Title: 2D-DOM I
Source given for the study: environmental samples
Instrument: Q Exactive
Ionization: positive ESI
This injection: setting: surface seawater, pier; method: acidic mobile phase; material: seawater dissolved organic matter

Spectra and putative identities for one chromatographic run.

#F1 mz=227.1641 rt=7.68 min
Large (over 20%): [95.0861 [C7H11+ (loss of C6H12O3)] 99.0809 [C6H11O+ (loss of C7H12O2)] 107.0859 [C8H11+ (loss of C5H12O3)] 109.1013 [C8H13+ (loss of C5H10O3)] 121.1014 [C9H13+ (loss of C4H10O3)] 149.0961 [C10H13O+ (loss of C3H10O2)] 149.1325 [C11H17+ (loss of C2H6O3)] 167.1431 [C11H19O+ (loss of C2H4O2)] 185.1538 [C11H21O2+ (loss of C2H2O)] 227.1624 [C13H23O3+ (precursor)]]
Annotation: The ion is C13H23O3+. (p = 1.00)

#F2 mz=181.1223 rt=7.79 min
Large (over 20%): [181.1224 [C11H17O2+ (precursor)]]
Medium (5 to 20%): [95.0860 [C7H11+ (loss of C4H6O2)] 107.0860 [C8H11+ (loss of C3H6O2)] 121.1015 [C9H13+ (loss of C2H4O2)] 135.1170 [C10H15+ (loss of CH2O2)] 163.1118 [C11H15O+ (loss of H2O)]]
Small (up to 5%): [93.0704 [C7H9+ (loss of C4H8O2)] 123.0806 [C8H11O+ (loss of C3H6O)] 139.0753 [C8H11O2+ (loss of C3H6)] 145.1013 [C11H13+ (loss of 2 H2O)]]
Annotation: [M+H]+ of Dihydroactinidiolide (C11H16O2); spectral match. CC1(C)CCCC2(C)OC(=O)C=C12 A positional isomer or stereoisomer could give the same spectrum.

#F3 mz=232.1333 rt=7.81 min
Large (over 20%): [97.0289 [C5H5O2+ (loss of C9H13N)] 134.0966 [C9H12N+ (loss of C5H6O2)] 146.0601 [C9H8NO+ (loss of C5H10O)] 158.0965 [C11H12N+ (loss of C3H6O2)] 186.0914 [C12H12NO+ (loss of C2H6O)] 204.1020 [C12H14NO2+ (loss of C2H4)]]
Medium (5 to 20%): [107.0734 [C7H9N+•] 151.1481 176.1072 [C11H14NO+ (loss of C3H4O)] 232.1335 [C14H18NO2+ (precursor)]]
Annotation: C14H18NO2+; most likely C14H17NO2 as [M+H]+. No structure assigned. (p = 0.77)

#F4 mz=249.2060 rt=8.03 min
Large (over 20%): [115.1121 [C7H15O+ (loss of C6H14O3)] 117.0913 [C6H13O2+ (loss of C7H16O2)] 173.1537 [C10H21O2+ (loss of C3H8O2)]]
Medium (5 to 20%): [97.1017 [C7H13+ (loss of C6H16O4)] 100.0760 101.0965 [C6H13O+ (loss of C7H16O3)]]
Small (up to 5%): [84.9603 99.0810 [C6H11O+ (loss of C7H18O3)] 156.1386 231.1200]
Annotation: The ion is C13H29O4+. (p = 1.00)

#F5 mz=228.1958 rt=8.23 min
Large (over 20%): [81.0705 [C6H9+ (loss of C7H17NO2)] 83.0861 [C6H11+ (loss of C7H15NO2)] 95.0861 [C7H11+ (loss of C6H15NO2)] 97.1016 [C7H13+ (loss of C6H13NO2)] 109.1015 [C8H13+ (loss of C5H13NO2)] 133.1014 [C10H13+ (loss of C3H13NO2)] 175.1483 [C13H19+ (loss of 2 H2O + NH3)] 193.1590 [C13H21O+ (loss of H2O + NH3)]]
Medium (5 to 20%): [119.0857 [C9H11+ (loss of C4H15NO2)] 228.1963 [C13H26NO2+ (precursor)]]
Annotation: The ion is C13H26NO2+. (p = 1.00)

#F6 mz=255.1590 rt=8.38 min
Large (over 20%): [195.1382 [C12H19O2+ (loss of C2H4O2)]]
Medium (5 to 20%): [109.1016 [C8H13+ (loss of C6H10O4)] 137.0963 [C9H13O+ (loss of C5H10O3)] 139.0755 [C8H11O2+ (loss of C6H12O2)] 149.1326 [C11H17+ (loss of C3H6O4)] 151.1483 [C11H19+ (loss of C3H4O4)] 167.1431 [C11H19O+ (loss of C3H4O3)] 255.1593 [C14H23O4+ (precursor)]]
Small (up to 5%): [95.0861 [C7H11+ (loss of C7H12O4)] 125.0963 [C8H13O+ (loss of C6H10O3)]]
Annotation: The ion is C14H23O4+. (p = 0.99)

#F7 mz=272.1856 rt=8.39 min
Large (over 20%): [195.1381 [C12H19O2+ (loss of C2H7NO2)] 255.1591 [C14H23O4+ (loss of NH3)]]
Medium (5 to 20%): [109.1016 [C8H13+ (loss of C6H13NO4)] 139.0754 [C8H11O2+ (loss of C6H15NO2)] 149.1326 [C11H17+ (loss of C3H9NO4)] 151.1481 [C11H19+ (loss of C3H7NO4)]]
Small (up to 5%): [137.0962 167.1431 191.1431 193.1588]
Annotation: The ion is C14H26NO4+. (p = 1.00)

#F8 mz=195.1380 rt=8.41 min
Large (over 20%): [95.0862 [C7H11+ (loss of C5H8O2)] 109.1016 [C8H13+ (loss of C4H6O2)] 111.0809 [C7H11O+ (loss of C5H8O)] 125.0964 [C8H13O+ (loss of C4H6O)] 130.9890 136.0475 149.1326 [C11H17+ (loss of CH2O2)] 167.1432 [C11H19O+ (loss of CO)] 177.1639 195.1386 [C12H19O2+ (precursor)]]
Annotation: The ion is C12H19O2+. (p = 1.00)

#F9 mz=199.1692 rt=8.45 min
Large (over 20%): [81.0705 [C6H9+ (loss of C6H14O2)] 93.0704 [C7H9+ (loss of C5H14O2)] 95.0860 [C7H11+ (loss of C5H12O2)] 107.0859 [C8H11+ (loss of C4H12O2)] 121.1014 [C9H13+ (loss of C3H10O2)] 123.1171 [C9H15+ (loss of C3H8O2)] 163.1481 [C12H19+ (loss of 2 H2O)]]
Medium (5 to 20%): [83.0861 [C6H11+ (loss of C6H12O2)] 85.0655 [C5H9O+ (loss of C7H14O)] 135.1169 [C10H15+ (loss of C2H8O2)]]
Annotation: The ion is C12H23O2+. (p = 1.00)

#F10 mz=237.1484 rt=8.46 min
Large (over 20%): [107.0859 [C8H11+ (loss of C6H10O3)] 125.0963 [C8H13O+ (loss of C6H8O2)] 137.0962 [C9H13O+ (loss of C5H8O2)] 177.1275 [C12H17O+ (loss of C2H4O2)] 179.1067 [C11H15O2+ (loss of C3H6O)] 237.1476 [C14H21O3+ (precursor)]]
Medium (5 to 20%): [159.1169 [C12H15+ (loss of C2H6O3)] 161.0962 [C11H13O+ (loss of C3H8O2)] 201.1276 [C14H17O+ (loss of 2 H2O)] 219.1381 [C14H19O2+ (loss of H2O)]]
Annotation: C14H21O3+; most likely C14H20O3 as [M+H]+. No structure assigned. (p = 0.77).
Chance of each structure for C14H20O3 [M+H]+: CC(=O)C=C(C)C12OOC(C=C1C)CC2(C)C: 0.34; CC(=O)C=C(C)C12OC1(C)C1OC1CC2(C)C: 0.06; CC(=O)CCCC(C)=CC1CC(C)=CC(=O)O1: 0.04; other: 0.56

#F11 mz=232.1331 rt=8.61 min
Large (over 20%): [111.0445 [C6H7O2+ (loss of C8H11N)] 146.0602 [C9H8NO+ (loss of C5H10O)] 158.0965 [C11H12N+ (loss of C3H6O2)] 186.0915 [C12H12NO+ (loss of C2H6O)] 232.1334 [C14H18NO2+ (precursor)]]
Medium (5 to 20%): [94.0657 [C6H8N+ (loss of C8H10O2)] 172.1121 [C12H14N+ (loss of C2H4O2)] 204.1021 [C12H14NO2+ (loss of C2H4)] 214.1227 [C14H16NO+ (loss of H2O)]]
Small (up to 5%): [139.0753 [C8H11O2+ (loss of C6H7N)]]
Annotation: C14H18NO2+; most likely C14H17NO2 as [M+H]+. No structure assigned. (p = 0.72)

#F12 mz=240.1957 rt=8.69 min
Large (over 20%): [111.0445 [C6H7O2+ (loss of C8H19N)] 130.1592 [C8H20N+ (loss of C6H6O2)]]
Medium (5 to 20%): [128.1436 [C8H18N+ (loss of C6H8O2)] 240.1962 [C14H26NO2+ (precursor)]]
Annotation: C14H26NO2+; most likely C14H25NO2 as [M+H]+. No structure assigned. (p = 0.92).
Chance of each structure for C14H25NO2 [M+H]+: [5-[(octylamino)methyl]furan-2-yl]methanol, CCCCCCCCNCc1ccc(CO)o1: 0.45; [5-[(dibutylamino)methyl]furan-2-yl]methanol, CCCCN(CCCC)Cc1ccc(CO)o1: 0.24; [5-[[bis(2-methylpropyl)amino]methyl]furan-2-yl]methanol, CC(C)CN(Cc1ccc(CO)o1)CC(C)C: 0.04; other: 0.27

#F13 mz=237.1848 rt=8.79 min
Large (over 20%): [109.0652 [C7H9O+ (loss of C8H16O)] 127.1120 [C8H15O+ (loss of C7H10O)] 133.1013 [C10H13+ (loss of C5H12O2)] 145.1013 151.1118 [C10H15O+ (loss of C5H10O)] 155.1067 [C9H15O2+ (loss of C6H10)]]
Medium (5 to 20%): [81.0705 [C6H9+ (loss of C9H16O2)] 107.0860 [C8H11+ (loss of C7H14O2)] 109.1016 [C8H13+ (loss of C7H12O2)] 237.1846 [C15H25O2+ (precursor)]]
Annotation: The ion is C15H25O2+. (p = 1.00)

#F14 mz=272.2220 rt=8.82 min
Large (over 20%): [127.1120 [C8H15O+ (loss of C7H15NO2)] 151.1118 155.1068 [C9H15O2+ (loss of C6H15NO)] 237.1850 [C15H25O2+ (loss of H2O + NH3)]]
Medium (5 to 20%): [109.1018 [C8H13+ (loss of C7H17NO3)] 133.1014 [C10H13+ (loss of C5H17NO3)] 143.1068 [C8H15O2+ (loss of C7H15NO)] 145.1013 [C11H13+ (loss of C4H17NO3)] 195.1380 [C12H19O2+ (loss of C3H11NO)] 219.1744 [C15H23O+ (loss of 2 H2O + NH3)]]
Annotation: C15H30NO3+; most likely C15H26O3 as [M+NH4]+. No structure assigned. (p = 0.97)

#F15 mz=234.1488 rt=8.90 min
Large (over 20%): [174.1276 [C12H16N+ (loss of C2H4O2)] 234.1486 [C14H20NO2+ (precursor)]]
Medium (5 to 20%): [134.0964 [C9H12N+ (loss of C5H8O2)] 160.1119 [C11H14N+ (loss of C3H6O2)] 219.1253]
Annotation: The ion is C14H20NO2+. (p = 1.00)

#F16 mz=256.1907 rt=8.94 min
Large (over 20%): [105.0704 [C8H9+ (loss of C6H17NO3)] 109.1016 [C8H13+ (loss of C6H13NO3)] 135.1017 [C6H15O3+ (loss of C8H11N)] 137.0963 [C9H13O+ (loss of C5H13NO2)] 239.1644 [C14H23O3+ (loss of NH3)]]
Medium (5 to 20%): [89.0601 105.0340 [C7H5O+ (loss of C7H21NO2)] 221.1539 [C14H21O2+ (loss of H2O + NH3)]]
Small (up to 5%): [141.1276 250.9392]
Annotation: The ion is C14H26NO3+. (p = 0.99)

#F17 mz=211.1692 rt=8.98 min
Large (over 20%): [95.0861 [C7H11+ (loss of C6H12O2)] 105.0703 [C8H9+ (loss of C5H14O2)] 107.0860 [C8H11+ (loss of C5H12O2)] 123.0807 [C8H11O+ (loss of C5H12O)] 135.1170 [C10H15+ (loss of C3H8O2)] 175.1483 [C13H19+ (loss of 2 H2O)] 193.1589 [C13H21O+ (loss of H2O)]]
Medium (5 to 20%): [109.1017 [C8H13+ (loss of C5H10O2)] 119.0858 133.1013 [C10H13+ (loss of C3H10O2)]]
Annotation: C13H23O2+; most likely C13H22O2 as [M+H]+. No structure assigned. (p = 0.88)

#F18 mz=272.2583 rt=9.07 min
Large (over 20%): [254.2480 [C16H32NO+ (loss of H2O)] 272.2590 [C16H34NO2+ (precursor)]]
Medium (5 to 20%): [86.0607 [C4H8NO+ (loss of C12H26O)] 100.0762 [C5H10NO+ (loss of C11H24O)] 199.0968]
Small (up to 5%): [104.0709 135.0806 181.0859 195.1381 231.1358]
Annotation: C16H34NO2+; most likely C16H33NO2 as [M+H]+. No structure assigned. (p = 0.96)

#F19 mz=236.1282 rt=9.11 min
Large (over 20%): [134.0966 [C9H12N+ (loss of C4H6O3)] 158.0965 [C11H12N+ (loss of C2H6O3)] 186.0915 [C12H12NO+ (loss of CH6O2)] 218.1177 [C13H16NO2+ (loss of H2O)]]
Medium (5 to 20%): [120.0811 [C8H10N+ (loss of C5H8O3)] 159.0654 176.1072 [C11H14NO+ (loss of C2H4O2)] 221.1198]
Small (up to 5%): [143.0733 177.1152]
Annotation: C13H18NO3+; most likely C13H17NO3 as [M+H]+. No structure assigned. (p = 0.97)

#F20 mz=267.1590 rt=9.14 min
Large (over 20%): [151.0755 [C9H11O2+ (loss of C6H12O2)] 179.0704 [C10H11O3+ (loss of C5H12O)] 235.1332 [C14H19O3+ (loss of CH4O)] 253.1435 [C14H21O4+ (loss of CH2)] 267.1595 [C15H23O4+ (precursor)]]
Medium (5 to 20%): [109.0653 [C7H9O+ (loss of C8H14O3)] 109.1019 [C8H13+ (loss of C7H10O4)] 141.0549 [C7H9O3+ (loss of C8H14O)] 179.1429 [C12H19O+ (loss of C3H4O3)] 207.1382 [C13H19O2+ (loss of C2H4O2)]]
Annotation: C15H23O4+; most likely C15H22O4 as [M+H]+. No structure assigned. (p = 0.98)
